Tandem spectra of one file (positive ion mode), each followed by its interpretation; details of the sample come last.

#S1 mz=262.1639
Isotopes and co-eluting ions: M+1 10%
59.050 (18, C3H7O+), 60.081 (14, C3H10N+), 62.978 (6), 64.948 (7), 69.900 (11), 85.029 (100, C4H5O2+), 107.847 (6), 145.050 (26, C6H9O4+), 213.092 (27), 262.164 (85, C12H24NO5+ (precursor))
Which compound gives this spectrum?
acylcarnitine; CAR 5:0;O; C12H23NO5; [M+H]+. The places of the oxygens and of any double bond are not determined. It comes off at 538 s.

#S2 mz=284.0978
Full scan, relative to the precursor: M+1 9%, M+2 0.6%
110.035 (4, C4H4N3O+), 128.045 (3), 152.057 (100, C5H6N5O+), 153.027 (2), 153.040 (17, C5H5N4O2+), 215.749 (4)
What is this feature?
C10H14N5O5+; most likely C10H13N5O5 as [M+H]+. No structure assigned. Likely class: Purine nucleosides. It comes off at 539 s.
Structure candidates for C10H13N5O5 [M+H]+, most likely first: Guanosine, Nc1nc2c(ncn2C2OC(CO)C(O)C2O)c(=O)[nH]1, p=43% | something else, p=57%

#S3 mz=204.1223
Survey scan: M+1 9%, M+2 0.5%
57.034 (3, C3H5O+), 60.081 (21, C3H10N+ protonated trimethylamine), 85.029 (100, C4H5O2+ acylcarnitine marker), 144.102 (2, C7H14NO2+), 145.049 (13, C6H9O4+), 204.123 (37, C9H18NO4+ (precursor))
What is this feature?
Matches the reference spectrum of Acetylcarnitine. Formula C9H17NO4, ion [M+H]+, structure CC(=O)OC(CC(=O)[O-])C[N+](C)(C)C. Isomers are not excluded. It comes off at 561 s.

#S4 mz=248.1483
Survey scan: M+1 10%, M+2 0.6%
57.034 (5), 60.081 (16, C3H10N+), 85.029 (100, C4H5O2+), 87.045 (3), 103.039 (10, C4H7O3+), 144.102 (2, C7H14NO2+), 145.050 (5), 189.076 (15, C8H13O5+), 248.149 (70, C11H22NO5+ (precursor))
Identity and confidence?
[M+H]+ of CAR 4:0;O, C11H21NO5; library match, given at the level the spectrum supports. It comes off at 582 s.

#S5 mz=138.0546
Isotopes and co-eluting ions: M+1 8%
53.039 (3, C4H5+), 64.092 (1), 65.039 (6, C5H5+), 67.055 (2, C5H7+), 67.999 (1), 69.900 (1), 69.926 (1), 78.034 (2, C5H4N+), 79.042 (1), 87.046 (1), 92.050 (4, C6H6N+), 93.058 (2), 94.066 (21, C6H8N+), 96.045 (4, C5H6NO+), 110.060 (20, C6H8NO+), 134.009 (1), 138.055 (100, C7H8NO2+ (precursor))
Best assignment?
Composition C7H8NO2+; not identified further. Likely class: Pyridines and derivatives. It comes off at 585 s.

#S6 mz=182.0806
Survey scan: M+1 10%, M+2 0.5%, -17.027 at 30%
53.039 (3, C4H5+), 64.093 (2), 65.039 (3, C5H5+), 91.055 (58, C7H7+), 95.050 (26, C6H7O+), 105.045 (2), 107.049 (4, C7H7O+), 119.049 (26, C8H7O+), 123.044 (42, C7H7O2+), 136.076 (100, C8H10NO+), 147.044 (19, C9H7O2+), 165.055 (49, C9H9O3+), 182.082 (8, C9H12NO3+ (precursor))
Best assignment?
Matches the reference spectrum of Tyrosine. Formula C9H11NO3, ion [M+H]+, structure NC(Cc1ccc(O)cc1)C(=O)O. Isomers are not excluded. (Carboxylic acids and derivatives). It comes off at 595 s.

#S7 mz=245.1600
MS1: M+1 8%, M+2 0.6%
59.052 (9), 62.978 (6), 63.045 (6, C2H7O2+), 69.899 (7), 70.066 (43, C4H8N+), 71.061 (22, C3H7N2+), 112.076 (7, C6H10NO+), 115.087 (12, C5H11N2O+), 157.097 (9, C7H13N2O2+), 158.080 (25, C7H12NO3+), 175.107 (11, C7H15N2O3+), 214.117 (11), 245.161 (100, C10H21N4O3+ (precursor))
Annotation?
C10H21N4O3+; most likely C10H20N4O3 as [M+H]+. No structure assigned. Likely class: Carboxylic acids and derivatives. It comes off at 602 s.
Structure candidates for C10H20N4O3 [M+H]+, most likely first: CN=C(NC)NCCCC(NC(C)=O)C(=O)O (in silico), p=22% | something else, p=78%

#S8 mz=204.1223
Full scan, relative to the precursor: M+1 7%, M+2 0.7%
60.081 (18, C3H10N+), 64.092 (6), 69.900 (5), 85.029 (100, C4H5O2+), 134.007 (5), 138.055 (5, C7H8NO2+), 145.049 (10, C6H9O4+), 204.123 (35, C9H18NO4+ (precursor))
Annotation?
Composition C9H18NO4+; not identified further. Likely class: Carboxylic acids and derivatives. It comes off at 638 s.

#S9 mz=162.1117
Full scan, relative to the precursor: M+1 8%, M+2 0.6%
57.034 (4, C3H5O+), 58.066 (6, C3H8N+), 59.074 (1), 60.061 (1), 60.081 (40, C3H10N+), 61.961 (1), 67.009 (1), 69.899 (1), 79.923 (1), 85.029 (12, C4H5O2+), 102.092 (9, C5H12NO+), 103.039 (22, C4H7O3+), 162.112 (100, C7H16NO3+ (precursor))
Which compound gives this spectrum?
Composition C7H16NO3+; not identified further. It comes off at 706 s.

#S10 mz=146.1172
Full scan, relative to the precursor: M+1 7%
60.062 (3), 60.081 (7, C3H10N+), 60.969 (4), 61.895 (3), 69.899 (4), 87.045 (100, C4H7O2+), 134.006 (3), 146.116 (6, C7H16NO2+ (precursor))
What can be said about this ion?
Composition C7H16NO2+; not identified further. It comes off at 709 s.

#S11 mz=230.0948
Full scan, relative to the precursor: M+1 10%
59.991 (5, CH2NS+), 60.081 (57, C3H10N+ protonated trimethylamine), 67.042 (8), 68.050 (16, C4H6N+), 69.058 (23), 69.903 (7), 94.053 (5), 100.022 (8, C4H6NS+), 108.078 (5), 127.032 (100, C5H7N2S+), 134.014 (8), 186.106 (69, C8H16N3S+), 213.877 (21), 213.903 (12), 230.095 (23, C9H16N3O2S+ (precursor))
Which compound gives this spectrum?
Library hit: Ergothioneine; C9H16N3O2S; [M]+; C[N+](C)(C)C(Cc1c[nH]c(=S)[nH]1)C(=O)O. A positional isomer or stereoisomer could give the same spectrum. It comes off at 713 s.

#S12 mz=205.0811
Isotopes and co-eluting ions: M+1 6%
56.050 (10, C3H6N+), 69.898 (5), 76.040 (43, C2H6NO2+), 84.045 (100, C4H6NO+), 122.869 (5), 130.050 (65, C5H8NO3+), 134.007 (6), 142.050 (29, C6H8NO3+), 188.055 (29, C7H10NO5+), 205.081 (10, C7H13N2O5+ (precursor))
What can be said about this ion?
Putatively Glutamylglycine (C7H12N2O5, [M+H]+): OC(=O)CNC(=O)CCC(N)C(=O)O. Belongs to Organic acids and derivatives > Carboxylic acids and derivatives. It comes off at 715 s.

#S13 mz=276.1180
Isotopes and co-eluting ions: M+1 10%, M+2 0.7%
56.050 (14, C3H6N+), 62.909 (2), 62.979 (3), 69.896 (3), 84.045 (100, C4H6NO+), 85.029 (4), 101.071 (10, C4H9N2O+), 102.055 (5, C4H8NO2+), 130.050 (98, C5H8NO3+), 134.001 (3), 134.012 (2), 147.076 (81, C5H11N2O3+), 148.060 (2), 168.064 (3), 196.058 (3), 212.807 (3), 212.831 (10), 213.086 (5), 241.082 (3), 242.065 (2), 259.092 (3), 276.119 (17, C10H18N3O6+ (precursor))
Identity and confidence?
Composition C10H18N3O6+; not identified further. Likely class: Carboxylic acids and derivatives. It comes off at 716 s.

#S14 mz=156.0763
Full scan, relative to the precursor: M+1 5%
56.050 (5, C3H6N+), 69.898 (7), 69.902 (4), 74.874 (4), 82.053 (8), 83.061 (23, C4H7N2+ (piece *Cc1cnc[nH]1)), 93.045 (11, C5H5N2+), 95.061 (8, C5H7N2+), 110.072 (100, C5H8N3+ histidine immonium), 134.010 (5), 156.077 (13, C6H10N3O2+ (precursor))
Identity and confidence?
Putatively histidine (C6H9N3O2, [M+H]+): NC(Cc1cnc[nH]1)C(=O)O. It comes off at 737 s.

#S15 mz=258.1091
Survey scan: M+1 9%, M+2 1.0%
56.050 (2, C3H6N+), 58.066 (3, C3H8N+), 60.081 (13, C3H10N+), 71.074 (9), 86.097 (19, C5H12N+), 98.985 (12, H4O4P+), 104.107 (100, C5H14NO+), 125.000 (14, C2H6O4P+), 184.073 (8, C5H15NO4P+), 258.110 (29, C8H21NO6P+ (precursor))
Best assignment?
Putatively Glycero-3-phosphocholine (C8H20NO6P, [M+H]+): C[N+](C)(C)CCOP(=O)([O-])OCC(O)CO Stereochemistry is not determined. Belongs to Glycerophospholipids. It comes off at 754 s.

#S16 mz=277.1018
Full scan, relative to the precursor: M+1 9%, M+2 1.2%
56.050 (17, C3H6N+), 56.053 (2), 69.898 (2), 84.045 (100, C4H6NO+), 85.029 (3, C4H5O2+), 102.055 (19, C4H8NO2+ (piece *CCC(N)C(=O)O)), 130.050 (42, C5H8NO3+ (piece *C(=O)CCC(N)C(=O)O)), 148.060 (73, C5H10NO4+ (piece *NC(CCC(=O)O)C(=O)O)), 168.066 (3, C8H10NO3+), 196.059 (3), 212.790 (3), 212.814 (8), 214.070 (10, C9H12NO5+), 260.076 (10, C10H14NO7+), 277.103 (17, C10H17N2O7+ (precursor))
Best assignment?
[M+H]+ of .gamma.-Glutamyl-L-glutamic Acid (C10H16N2O7); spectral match. NC(CCC(=O)NC(CCC(=O)O)C(=O)O)C(=O)O. It comes off at 772 s.

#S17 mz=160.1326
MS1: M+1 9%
55.055 (37, C4H7+), 58.066 (3, C3H8N+), 59.050 (9, C3H7O+), 60.081 (47, C3H10N+), 64.948 (1), 69.900 (2), 83.050 (7, C5H7O+), 87.045 (2), 101.060 (31, C5H9O2+), 120.978 (1), 129.081 (1), 134.012 (2), 160.133 (100, C8H18NO2+ (precursor))
What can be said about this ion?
Composition C8H18NO2+; not identified further. It comes off at 780 s.

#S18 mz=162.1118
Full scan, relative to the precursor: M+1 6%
55.055 (8, C4H7+), 60.081 (37, C3H10N+), 69.904 (9), 85.029 (14, C4H5O2+), 102.091 (9, C5H12NO+), 103.039 (22, C4H7O3+), 162.113 (100, C7H16NO3+ (precursor))
Identity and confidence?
Composition C7H16NO3+; not identified further. Likely class: Organonitrogen compounds. It comes off at 783 s.

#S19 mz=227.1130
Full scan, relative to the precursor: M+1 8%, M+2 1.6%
56.050 (4, C3H6N+), 64.092 (5), 69.900 (5), 83.061 (16, C4H7N2+ (piece *Cc1c[nH]cn1)), 93.045 (12, C5H5N2+), 95.061 (11, C5H7N2+), 101.913 (4), 105.997 (4), 110.072 (100, C5H8N3+ histidine immonium), 122.071 (12, C6H8N3+), 134.011 (4), 156.077 (52, C6H10N3O2+ (piece *NC(Cc1c[nH]cn1)C(=O)O)), 164.081 (10, C8H10N3O+), 180.076 (5, C8H10N3O2+), 181.107 (19), 210.087 (36, C9H12N3O3+), 227.113 (19, C9H15N4O3+ (precursor))
Identity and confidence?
Carnosine, C9H14N4O3, [M+H]+, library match (level 2). SMILES NCCC(=O)NC(Cc1c[nH]cn1)C(=O)O. It comes off at 827 s.

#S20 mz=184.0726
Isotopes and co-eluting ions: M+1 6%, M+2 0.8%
56.050 (3, C3H6N+), 58.066 (1), 60.081 (15, C3H10N+), 60.968 (1), 69.897 (2), 71.074 (12), 86.097 (52, C5H12N+), 98.985 (18, H4O4P+), 104.108 (2, C5H14NO+), 125.000 (25, C2H6O4P+), 184.073 (100, C5H15NO4P+ (precursor))
What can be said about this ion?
Composition C5H15NO4P+; not identified further. It comes off at 832 s.

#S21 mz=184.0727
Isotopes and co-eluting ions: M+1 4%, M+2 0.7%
60.082 (16, C3H10N+), 71.074 (12), 83.899 (4), 86.097 (45, C5H12N+), 98.985 (18, H4O4P+), 122.034 (3), 125.000 (23, C2H6O4P+), 134.011 (4), 136.102 (4), 184.073 (100, C5H15NO4P+ (precursor))
Annotation?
Composition C5H15NO4P+; not identified further. It comes off at 909 s.

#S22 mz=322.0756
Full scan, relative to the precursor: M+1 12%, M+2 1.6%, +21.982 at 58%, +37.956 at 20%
56.050 (57, C3H6N+), 67.019 (15, C4H3O+), 68.998 (24, C3HO2+), 69.900 (9), 84.045 (100, C4H6NO+), 85.029 (13, C4H5O2+), 102.055 (22, C4H8NO2+), 105.034 (9, C7H5O+), 118.857 (8), 130.050 (12, C5H8NO3+), 134.007 (11), 174.040 (18, C6H8NO5+), 187.166 (9), 188.850 (8), 194.044 (35, C9H8NO4+), 212.055 (68, C9H10NO5+), 222.039 (16, C10H8NO5+), 240.050 (35, C10H10NO6+), 258.060 (46, C10H12NO7+), 276.072 (43, C10H14NO8+), 286.054 (18), 304.069 (9)
Which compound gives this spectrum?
C11H16NO10+; most likely C11H15NO10 as [M+H]+. No structure assigned. Likely class: Carboxylic acids and derivatives. It comes off at 936 s.
Structure candidates for C11H15NO10 [M+H]+, most likely first: O=C(O)CCC(NC(=O)CC(O)(CC(=O)O)C(=O)O)C(=O)O, p=37% | O=C(O)CCC(NC(=O)C(O)(CC(=O)O)CC(=O)O)C(=O)O, p=11% | NC(CCC(=O)O)C(=O)OC(CC(=O)O)(CC(=O)O)C(=O)O, p=6% | something else, p=46%

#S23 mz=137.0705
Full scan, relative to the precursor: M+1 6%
69.898 (6), 69.926 (7), 79.926 (6), 94.066 (29, C6H8N+), 110.060 (14, C6H8NO+), 137.071 (100, C7H9N2O+ (precursor))
What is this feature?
Composition C7H9N2O+; not identified further. It comes off at 1104 s.

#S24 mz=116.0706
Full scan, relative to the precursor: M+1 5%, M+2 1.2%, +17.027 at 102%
59.934 (2), 69.899 (2), 70.066 (100, C4H8N+), 88.862 (2), 116.071 (7, C5H10NO2+ (precursor))
What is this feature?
Composition C5H10NO2+; not identified further. Likely class: Carboxylic acids and derivatives. It comes off at 1220 s.
Structure candidates for C5H9NO2 [M+H]+, most likely first: Proline, O=C(O)C1CCCN1, p=32% | Allylglycine, C=CCC(N)C(=O)O, p=3% | something else, p=65%

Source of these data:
Source: Mus musculus
Mass spectrometer: Thermo Q Exactive Orbitrap
Preparation in this study: Retinas extracted in 80% methanol with isotope-labelled amino acid standards, bead homogenized, dried, reconstituted in water. Z-HILIC/pHILIC column, pH 9 gradient, Q Exactive Orbitrap with polarity switching.
Health: oxygen-induced retinopathy
Time: postnatal day 17
Strain: C57BL/6J
Material: retina
Treatment: vehicle (PBS)
Title: Exogenous L-serine supply protects against retinopathy of prematurity in a murine model
